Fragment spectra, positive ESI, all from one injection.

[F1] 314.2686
55.0551:726[C4H7+] 57.0708:540[C4H9+] 67.0550:883[C5H7+] 69.0706:948[C5H9+] 81.0705:999[C6H9+] 93.0704:697[C7H9+] 95.0860:611[C7H11+] 109.1014:518[C8H13+] 123.0440:598[C7H7O2+] 193.1224:581
What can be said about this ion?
Ion formula C18H36NO3+; adduct and structure open. tR 11.5 min.

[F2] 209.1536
55.0551:25[C4H7+] 57.0708:212[C4H9+] 68.9979:39[C3HO2+] 69.0706:34[C5H9+] 83.0862:22[C6H11+] 84.9603:22 107.0860:17[C8H11+] 125.0963:32[C8H13O+ (C5H8O lost)] 153.0910:52[C9H13O2+ (C4H8 lost)] 209.1535:999[C13H21O2+ (precursor)]
What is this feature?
Ion formula C13H21O2+; adduct and structure open. tR 11.5 min.

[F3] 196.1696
55.0551:999[C4H7+] 57.0707:387[C4H9+] 67.0548:325[C5H7+] 69.0706:534[C5H9+] 79.0548:205[C6H7+] 81.0704:313[C6H9+] 83.0859:366[C6H11+] 84.0448:120[C4H6NO+] 96.0892:191 158.1540:204[C9H20NO+ (C3H2 lost)]
What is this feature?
Ion formula C12H22NO+; adduct and structure open. tR 11.5 min.

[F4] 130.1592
53.0031:91 57.0708:324[C4H9+ (C4H11N lost)] 58.0661:137[C3H8N+ (C5H12 lost)] 58.0741:24 72.0816:123[C4H10N+ (C4H10 lost)] 75.0559:36 85.1017:519[C6H13+ (C2H7N lost)] 86.1051:28 103.0869:80 130.1591:999[C8H20N+ (precursor)]
What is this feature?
Ion formula C8H20N+; adduct and structure open. Class: Organonitrogen compounds. tR 11.4 min.

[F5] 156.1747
55.0552:83[C4H7+] 58.0660:299[C3H8N+ (C7H14 lost)] 69.0707:96[C5H9+ (C5H13N lost)] 72.0815:46[C4H10N+ (C6H12 lost)] 74.0970:25[C4H12N+ (C6H10 lost)] 83.0860:21[C6H11+ (C4H11N lost)] 100.1124:20[C6H14N+ (C4H8 lost)] 114.1280:42[C7H16N+ (C3H6 lost)] 116.1434:15[C7H18N+ (C3H4 lost)] 156.1747:999[C10H22N+ (precursor)]
Identity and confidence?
Ion formula C10H22N+; adduct and structure open. tR 11.6 min.

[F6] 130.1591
53.0030:63 57.0708:354[C4H9+ (C4H11N lost)] 58.0660:118[C3H8N+ (C5H12 lost)] 72.0815:34[C4H10N+ (C4H10 lost)] 74.0970:73[C4H12N+ (C4H8 lost)] 85.1017:478[C6H13+ (C2H7N lost)] 103.0866:24 130.1590:999[C8H20N+ (precursor)]
What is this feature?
Ion formula C8H20N+; adduct and structure open. Class: Organonitrogen compounds. tR 11.5 min.

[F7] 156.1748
55.0551:88[C4H7+] 57.0708:75[C4H9+ (C6H13N lost)] 58.0660:178[C3H8N+ (C7H14 lost)] 95.0497:82 95.0858:112 100.1125:101[C6H14N+ (C4H8 lost)] 126.1278:999[C8H16N+ (C2H6 lost)] 127.1311:80 140.1434:325[C9H18N+ (CH4 lost)] 141.1516:172
Which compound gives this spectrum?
Ion formula C10H22N+; adduct and structure open. tR 11.4 min.
Structure candidates for C10H22N [M]+, most likely first: 1,1,4,4-tetramethylazepan-1-ium, CC1(C)CCC[N+](C)(C)CC1 (0.09) | 1,1,2,2,3,3-hexamethylpyrrolidin-1-ium, CC1(C)CC[N+](C)(C)C1(C)C (0.04) | other (0.87)

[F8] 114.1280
55.0551:150[C4H7+ (C3H9N lost)] 58.0659:21[C3H8N+ (C4H8 lost)] 69.0706:95[C5H9+ (C2H7N lost)] 70.0658:23[C4H8N+ (C3H8 lost)] 71.0864:19[C5H11+ (C2H5N lost)] 74.0971:6 79.0549:5 97.1015:32[C7H13+ (NH3 lost)] 98.0965:7[C6H12N+ (CH4 lost)] 114.1279:999[C7H16N+ (precursor)]
Which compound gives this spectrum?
Ion C7H16N+, likely [M+H]+ of C7H15N; structure open. tR 11.5 min.
Structure candidates for C7H15N [M+H]+, most likely first: Azocane, C1CCCNCCC1 (0.10) | 2,6-Dimethylpiperidine, CC1CCCC(C)N1 (0.04) | hept-6-en-1-amine, C=CCCCCCN (0.03) | N-ethenyl-3-methylbutan-1-amine, C=CNCCC(C)C (0.03) | other (0.80)

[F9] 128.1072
55.0551:346[C4H7+ (C3H7NO lost)] 58.0660:586[C3H8N+ (C4H6O lost)] 69.0705:84[C5H9+ (C2H5NO lost)] 83.0860:82[C6H11+ (CH3NO lost)] 84.0814:26[C5H10N+ (C2H4O lost)] 86.0970:244[C5H12N+ (C2H2O lost)] 98.0975:40[C6H12N+ (CH2O lost)] 100.1124:80[C6H14N+ (CO lost)] 110.0968:88[C7H12N+ (H2O lost)] 128.1071:999[C7H14NO+ (precursor)]
What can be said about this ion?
Ion formula C7H14NO+; adduct and structure open. May be an in-source fragment. tR 11.5 min.

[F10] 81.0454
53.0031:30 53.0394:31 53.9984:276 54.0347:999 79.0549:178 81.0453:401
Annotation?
Unknown. tR 11.5 min.

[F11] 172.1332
55.0551:575[C4H7+] 58.0660:507 67.0550:999[C5H7+] 72.0451:171 74.0607:843 86.0607:171 99.0808:240[C6H11O+ (C3H7NO lost)] 100.1125:830 109.1014:942[C8H13+ (CH5NO2 lost)] 126.0916:264
What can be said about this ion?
Ion formula C9H18NO2+; adduct and structure open. tR 11.5 min.

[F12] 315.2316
55.0552:732[C4H7+] 57.0708:999[C4H9+] 67.0550:899[C5H7+] 69.0706:567[C5H9+] 71.0862:505[C5H11+] 81.0704:931[C6H9+] 93.0705:576[C7H9+] 95.0860:572[C7H11+] 158.1175:537 315.2314:874[C21H31O2+ (precursor)]
Annotation?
Ion formula C21H31O2+; adduct and structure open. tR 11.5 min.

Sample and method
Source given for the study: Water
Preparation in this study: Passive sampler HLB disks freeze-dried, spiked with isotope-labelled standards, extracted with acetone, exchanged to methanol; reversed-phase LC-HRMS, pre-defined or in-house method.
Material: river water passive sampler extract
Method: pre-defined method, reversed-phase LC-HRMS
Tags: Network
Repository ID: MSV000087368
